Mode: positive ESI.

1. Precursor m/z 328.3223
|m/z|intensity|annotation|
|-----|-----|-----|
|57.071|153|C4H9+|
|59.061|107||
|60.045|834|C2H6NO+|
|71.086|95|C5H11+|
|83.086|95|C6H11+|
|84.082|141|C5H10N+|
|102.128|118|C6H16N+|
|129.019|337||
|298.310|682|C19H40NO+|
|328.323|999|C20H42NO2+ precursor|
-> Composition C20H42NO2+; not identified further. Elutes at 381 s.

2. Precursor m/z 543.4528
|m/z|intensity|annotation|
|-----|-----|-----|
|57.071|68|C4H9+|
|59.061|123|C2H7N2+|
|82.066|115|C5H8N+|
|91.931|113||
|102.128|102|C6H16N+|
|231.149|202|C14H19N2O+|
|497.448|999|C33H57N2O+|
|498.450|277||
|525.443|644|C34H57N2O2+|
|526.443|134||
-> Formula C34H58N2O3 ([M+H]+), rings plus double bonds: 7. No structure assigned. Elutes at 410 s.

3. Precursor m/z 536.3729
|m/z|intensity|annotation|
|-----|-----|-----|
|59.061|456||
|60.082|105|C3H10N+|
|86.097|306|C5H12N+|
|88.113|301|C5H14N+|
|102.128|128|C6H16N+|
|104.108|731|C5H14NO+|
|125.000|142|C2H6O4P+|
|184.074|999|C5H15NO4P+|
|518.359|51||
|536.372|472|C27H55NO7P+ precursor|
-> Fragments are those of a lysophosphatidylcholine. Mass fits LPC 19:1, C27H54NO7P, as [M+H]+. Elutes at 271 s.

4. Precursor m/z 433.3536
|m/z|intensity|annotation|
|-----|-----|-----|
|57.034|481|C3H5O+|
|57.071|394|C4H9+|
|71.086|544|C5H11+|
|75.045|534|C3H7O2+|
|81.071|293|C6H9+|
|85.102|288|C6H13+|
|91.930|292||
|95.086|421|C7H11+|
|341.305|917|C21H41O3+|
|415.342|999|C24H47O5+|
-> Likely formula C24H48O6 ([M+H]+, ion C24H49O6+). Elutes at 366 s.
Chance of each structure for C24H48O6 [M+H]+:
  3-(2,3-Dihydroxypropoxy)-2-hydroxypropyl stearate, CCCCCCCCCCCCCCCCCC(=O)OCC(O)COCC(O)CO, p=0.44
  CCCCCCCCCCCCCCCCCC(=O)OC(CO)COCC(O)CO, p=0.05
  [2-(2,3-dihydroxypropoxy)-3-hydroxypropyl] octadecanoate, CCCCCCCCCCCCCCCCCC(=O)OCC(CO)OCC(O)CO, p=0.04
  other, p=0.47

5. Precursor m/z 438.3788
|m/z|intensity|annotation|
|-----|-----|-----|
|89.060|999||
|102.128|206||
|103.040|100|C4H7O3+|
|133.086|509||
|151.097|45|C6H15O4+|
|177.112|62||
|239.149|883|C10H23O6+|
|240.153|65||
|315.128|161||
|421.192|105||
-> Composition C23H52NO6+; not identified further. Elutes at 262 s.

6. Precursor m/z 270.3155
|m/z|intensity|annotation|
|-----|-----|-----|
|57.071|264|C4H9+|
|71.086|284|C5H11+|
|81.071|43||
|83.086|41|C6H11+|
|85.102|175|C6H13+|
|95.086|88||
|102.092|40||
|109.102|53||
|175.148|53||
|270.316|999|C18H40N+ precursor|
-> Composition C18H40N+; not identified further. Class: Organonitrogen compounds. Elutes at 317 s.

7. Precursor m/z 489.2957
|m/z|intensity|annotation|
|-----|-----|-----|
|57.071|173|C4H9+|
|71.086|154|C5H11+|
|81.071|59|C6H9+|
|85.102|88|C6H13+|
|91.930|70||
|95.086|86|C7H11+|
|148.998|807|C2H7NaO4P+|
|163.028|56||
|341.307|197|C21H41O3+|
|489.297|999|C23H47NaO7P+ precursor|
-> Likely formula C23H47O7P ([M+Na]+, ion C23H47NaO7P+). Elutes at 398 s.
Chance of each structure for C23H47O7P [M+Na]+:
  CCCCCCCCCCCCCCCCCC(=O)OCC(O)COP(=O)(OC)OC (in silico), p=0.13
  CCCCCCCCCCCCCCCCCC(=O)OCC(O)COP(=O)(O)OCC (in silico), p=0.07
  other, p=0.80

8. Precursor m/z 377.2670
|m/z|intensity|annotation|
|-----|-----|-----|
|59.061|21||
|71.086|20|C5H11+|
|80.949|22||
|89.060|218||
|90.977|21||
|91.930|20||
|133.086|86||
|151.097|21|C6H15O4+|
|195.123|159||
|377.267|999|C21H38NaO4+ precursor|
-> Lipid MG 18:2 (C21H38O4, [M+Na]+); chains and positions are not fixed. This ion alone may not settle the call. Elutes at 275 s.

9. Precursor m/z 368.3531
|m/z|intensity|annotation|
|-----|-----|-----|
|55.055|61|C4H7+|
|59.061|122||
|69.071|270|C5H9+|
|81.071|173|C6H9+|
|83.086|243|C6H11+|
|88.113|138|C5H14N+|
|95.086|117|C7H11+|
|97.102|189|C7H13+|
|336.327|404|C22H42NO+|
|368.353|999|C23H46NO2+ precursor|
-> Likely formula C23H45NO2 ([M+H]+, ion C23H46NO2+). Elutes at 368 s.

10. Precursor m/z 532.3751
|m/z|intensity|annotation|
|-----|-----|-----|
|59.061|348||
|86.097|309|C5H12N+|
|91.930|95||
|104.108|999|C5H14NO+|
|119.086|112|C9H11+|
|146.982|98|C2H5NaO4P+|
|328.278|87||
|473.301|779|C23H47NaO6P+|
|474.307|116||
|532.374|740|C26H56NNaO6P+ precursor|
-> Likely formula C26H56NO6P ([M+Na]+, ion C26H56NNaO6P+). Elutes at 334 s.

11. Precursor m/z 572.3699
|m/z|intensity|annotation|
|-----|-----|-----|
|59.061|214||
|86.097|215|C5H12N+|
|88.113|47|C5H14N+|
|91.929|141||
|104.108|999|C5H14NO+|
|146.982|177|C2H5NaO4P+|
|367.322|38||
|513.296|409|C25H47NaO7P+|
|514.299|130||
|572.371|486|C28H56NNaO7P+ precursor|
-> Likely formula C28H56NO7P ([M+Na]+, ion C28H56NNaO7P+). Elutes at 300 s.

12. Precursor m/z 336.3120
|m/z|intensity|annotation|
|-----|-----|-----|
|57.071|26||
|59.061|151|C2H7N2+|
|91.928|38||
|95.086|21||
|103.076|125||
|105.896|22||
|112.062|999||
|224.188|155|C11H22N5+|
|304.206|20||
|336.313|539|C19H38N5+ precursor|
-> Likely formula C19H37N5 ([M+H]+, ion C19H38N5+). Elutes at 281 s.
Chance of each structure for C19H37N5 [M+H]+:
  CC(C)(C)CC(C)(C)Nc1ncnc(NC(C)(C)CC(C)(C)C)n1, p=0.53
  2-N,4-N-bis(2-ethylhexyl)-1,3,5-triazine-2,4-diamine, CCCCC(CC)CNc1ncnc(NCC(CC)CCCC)n1, p=0.06
  CCC(C)(C)C(C)(C)Nc1ncnc(NC(C)(C)C(C)(C)CC)n1, p=0.04
  other, p=0.37

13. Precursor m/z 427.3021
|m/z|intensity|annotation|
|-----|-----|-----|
|57.071|36|C4H9+|
|59.061|34||
|60.081|38||
|71.086|39|C5H11+|
|85.029|437|C4H5O2+|
|91.931|29||
|101.060|25|C5H9O2+|
|111.045|36|C6H7O2+|
|129.055|36|C6H9O3+|
|427.304|999|C22H44NaO6+ precursor|
-> Likely formula C22H44O6 ([M+Na]+, ion C22H44NaO6+). Class: Glycerolipids. This ion alone may not settle the call. Elutes at 290 s.

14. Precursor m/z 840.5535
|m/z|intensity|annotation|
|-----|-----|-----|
|60.082|43|C3H10N+|
|86.097|205|C5H12N+|
|91.928|16||
|91.934|14||
|104.108|28||
|125.000|106|C2H6O4P+|
|184.074|999|C5H15NO4P+|
|185.077|29||
|822.538|37||
|840.555|61|C49H79NO8P+ precursor|
-> Precursor ion composition C49H79NO8P+; no structure assigned. Elutes at 404 s.

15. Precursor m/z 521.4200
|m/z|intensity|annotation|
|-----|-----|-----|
|69.071|520|C5H9+|
|81.071|803|C6H9+|
|83.050|501|C5H7O+|
|83.086|500|C6H11+|
|95.086|598|C7H11+|
|101.060|999|C5H9O2+|
|111.045|863|C6H7O2+|
|311.295|839|C20H39O2+|
|503.410|641|C32H55O4+|
|521.424|730|C32H57O5+ precursor|
-> Precursor ion composition C32H57O5+; no structure assigned. Elutes at 407 s.

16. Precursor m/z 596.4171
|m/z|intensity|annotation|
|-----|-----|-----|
|59.061|197||
|69.071|79|C5H9+|
|88.113|66||
|91.930|106||
|97.102|92|C7H13+|
|137.060|999|C8H9O2+|
|141.019|121|C6H5O4+|
|161.060|83|C10H9O2+|
|403.359|446|C27H47O2+|
|404.361|100||
-> Likely formula C33H54O8 ([M+NH4]+, ion C33H58NO8+). Elutes at 371 s.

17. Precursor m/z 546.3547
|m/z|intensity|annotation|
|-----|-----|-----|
|57.071|62|C4H9+|
|71.087|46|C5H11+|
|86.097|246|C5H12N+|
|104.108|999|C5H14NO+|
|119.086|60||
|146.982|347|C2H5NaO4P+|
|341.306|162|C21H41O3+|
|487.281|517|C23H45NaO7P+|
|488.286|73||
|546.354|703|C26H54NNaO7P+ precursor|
-> LPC 18:0, C26H54NO7P, [M+Na]+ (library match). The spectrum gives chain length, not branching or attachment site. Elutes at 289 s.

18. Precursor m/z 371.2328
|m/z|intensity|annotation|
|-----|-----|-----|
|57.071|80|C4H9+|
|69.071|78|C5H9+|
|71.086|76|C5H11+|
|101.060|100|C5H9O2+|
|111.045|64||
|129.055|111||
|266.285|84||
|335.257|999|C19H36NaO3+|
|336.260|127||
|371.234|329|C19H37ClNaO3+ precursor|
-> Likely formula C19H37ClO3 ([M+Na]+, ion C19H37ClNaO3+). Elutes at 313 s.
Chance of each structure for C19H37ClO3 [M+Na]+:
  methyl 9-chloro-10-hydroxyoctadecanoate, CCCCCCCCC(O)C(Cl)CCCCCCCC(=O)OC, p=0.11
  methyl 10-chloro-9-hydroxyoctadecanoate, CCCCCCCCC(Cl)C(O)CCCCCCCC(=O)OC, p=0.09
  (3-chloro-2-hydroxypropyl) hexadecanoate, CCCCCCCCCCCCCCCC(=O)OCC(O)CCl, p=0.08
  methyl 11-chloro-12-hydroxyoctadecanoate, CCCCCCC(O)C(Cl)CCCCCCCCCC(=O)OC, p=0.06
  methyl 12-chloro-11-hydroxyoctadecanoate, CCCCCCC(Cl)C(O)CCCCCCCCCC(=O)OC, p=0.05
  other, p=0.61

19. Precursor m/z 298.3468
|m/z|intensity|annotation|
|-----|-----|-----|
|57.071|240|C4H9+|
|58.030|35||
|69.071|13|C5H9+|
|71.086|263|C5H11+|
|85.102|138|C6H13+|
|88.077|38||
|102.092|91||
|116.108|54||
|130.123|24||
|298.348|999|C20H44N+ precursor|
-> Composition C20H44N+; not identified further. Elutes at 408 s.

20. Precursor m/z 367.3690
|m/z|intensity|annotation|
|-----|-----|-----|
|59.061|280|C2H7N2+|
|81.071|796|C6H9+|
|88.113|340|C5H14N+|
|89.116|55||
|91.928|61||
|91.934|84||
|98.097|508|C6H12N+|
|103.076|49||
|350.342|127|C23H44NO+|
|367.370|999|C23H47N2O+ precursor|
-> Composition C23H47N2O+; not identified further. Elutes at 283 s.

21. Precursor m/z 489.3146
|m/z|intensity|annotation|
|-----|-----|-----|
|57.071|294|C4H9+|
|59.061|255||
|88.113|494||
|265.063|995|C13H14O4P+|
|321.126|794|C17H22O4P+|
|377.188|999|C21H30O4P+|
|378.191|151||
|433.250|668|C25H38O4P+|
|434.251|75||
|489.317|396|C29H46O4P+ precursor|
-> Likely formula C29H45O4P ([M+H]+, ion C29H46O4P+). Elutes at 442 s.
Chance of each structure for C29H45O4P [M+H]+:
  bis(2,4-ditert-butylphenyl) methyl phosphate, COP(=O)(Oc1ccc(C(C)(C)C)cc1C(C)(C)C)Oc1ccc(C(C)(C)C)cc1C(C)(C)C, p=0.30
  Cc1cc(C(C)(C)C)c(OP(=O)(O)Oc2ccc(C(C)(C)C)cc2C(C)(C)C)c(C(C)(C)C)c1 (in silico), p=0.08
  other, p=0.62

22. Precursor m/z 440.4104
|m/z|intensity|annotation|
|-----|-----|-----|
|57.071|102|C4H9+|
|59.061|130||
|62.061|140|C2H8NO+|
|71.086|99|C5H11+|
|85.066|86|C5H9O+|
|102.092|241|C5H12NO+|
|283.264|432|C18H35O2+|
|340.322|509|C21H42NO2+|
|341.325|99||
|440.411|999|C27H54NO3+ precursor|
-> Likely formula C27H53NO3 ([M+H]+, ion C27H54NO3+). Elutes at 392 s.
Chance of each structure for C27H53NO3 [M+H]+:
  CCCCCCCCCCCCCCCC(=O)OCCN1C(C)(C)CC(O)CC1(C)C (in silico), p=0.20
  other, p=0.80

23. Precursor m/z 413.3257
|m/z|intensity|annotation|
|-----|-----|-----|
|57.034|139|C3H5O+|
|57.071|302|C4H9+|
|71.086|300|C5H11+|
|81.071|160|C6H9+|
|83.086|92|C6H11+|
|85.102|219|C6H13+|
|95.086|232|C7H11+|
|97.102|118|C7H13+|
|109.102|121|C8H13+|
|413.327|999|C24H45O5+ precursor|
-> Composition C24H45O5+; not identified further. Elutes at 401 s.

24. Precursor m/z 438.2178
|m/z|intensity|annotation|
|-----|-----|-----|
|59.061|120||
|71.086|135|C5H11+|
|88.113|126||
|89.060|999||
|102.128|921||
|133.086|431||
|239.149|262||
|315.128|835||
|359.155|167|C19H29Cl2O2+|
|421.192|603|C21H35Cl2O4+|
-> Composition C21H38Cl2NO4+; not identified further. Elutes at 258 s.

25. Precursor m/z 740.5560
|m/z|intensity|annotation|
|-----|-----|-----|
|59.061|164||
|89.060|220|C4H9O2+|
|91.932|82||
|102.128|425||
|103.132|81||
|104.108|81||
|133.086|89|C6H13O3+|
|309.279|999|C20H37O2+|
|310.283|106||
|740.548|103|C38H78NO12+ precursor|
-> Composition C38H78NO12+; not identified further. Elutes at 304 s.

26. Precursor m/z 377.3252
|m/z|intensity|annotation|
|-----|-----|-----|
|57.071|59|C4H9+|
|59.061|50||
|89.061|999||
|91.931|257||
|107.070|62|C4H11O3+|
|133.086|424||
|151.097|81|C6H15O4+|
|177.113|70||
|195.123|742|C8H19O5+|
|337.235|319||
-> Likely formula C21H44O5 ([M+H]+, ion C21H45O5+). Elutes at 268 s.
Chance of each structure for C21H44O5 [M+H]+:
  2-[2-[2-(2-tridecoxyethoxy)ethoxy]ethoxy]ethanol, CCCCCCCCCCCCCOCCOCCOCCOCCO, p=0.46
  other, p=0.54

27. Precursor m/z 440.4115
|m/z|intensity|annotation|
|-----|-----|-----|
|57.071|60|C4H9+|
|59.061|88||
|62.061|50|C2H8NO+|
|71.086|54|C5H11+|
|81.071|152|C6H9+|
|84.082|76|C5H10N+|
|102.092|999|C5H12NO+|
|111.045|58|C6H7O2+|
|123.117|186|C9H15+|
|440.411|440|C27H54NO3+ precursor|
-> Ion C27H54NO3+; neutral C27H53NO3, RDBE 2; structure open. Elutes at 336 s.

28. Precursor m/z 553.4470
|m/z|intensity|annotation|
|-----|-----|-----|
|59.061|567||
|69.071|667|C5H9+|
|81.071|756|C6H9+|
|95.086|679|C7H11+|
|111.045|999|C6H7O2+|
|115.076|518|C6H11O2+|
|129.055|700|C6H9O3+|
|143.071|544|C7H11O3+|
|517.428|448|C33H57O4+|
|535.438|964|C33H59O5+|
-> Formula only (level 4): ion C33H61O6+; adduct uncertain. Elutes at 407 s.

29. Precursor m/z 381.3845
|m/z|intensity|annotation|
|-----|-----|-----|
|59.061|181|C2H7N2+|
|79.055|45|C6H7+|
|81.071|652|C6H9+|
|82.074|36||
|98.097|370|C6H12N+|
|284.296|39|C18H38NO+|
|308.293|38||
|325.321|43|C20H41N2O+|
|364.358|88|C24H46NO+|
|381.385|999|C24H49N2O+ precursor|
-> Likely formula C24H48N2O ([M+H]+, ion C24H49N2O+). Elutes at 315 s.

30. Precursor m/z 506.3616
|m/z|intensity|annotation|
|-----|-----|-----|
|59.061|190||
|71.074|67||
|71.086|54|C5H11+|
|86.097|714|C5H12N+|
|125.000|154|C2H6O4P+|
|163.016|235|C5H8O4P+|
|181.027|49|C5H10O5P+|
|184.074|66|C5H15NO4P+|
|447.288|104|C23H44O6P+|
|506.362|999|C26H53NO6P+ precursor|
-> Composition C26H53NO6P+; not identified further. Elutes at 318 s.

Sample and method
Organism or sample type: Homo sapiens
Acquired on: Q-Exactive
Preparation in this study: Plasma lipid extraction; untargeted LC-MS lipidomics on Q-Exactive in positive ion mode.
Method: positive mode LC-MS, Q-Exactive
Material: plasma
Clinical group: normal control
Dataset: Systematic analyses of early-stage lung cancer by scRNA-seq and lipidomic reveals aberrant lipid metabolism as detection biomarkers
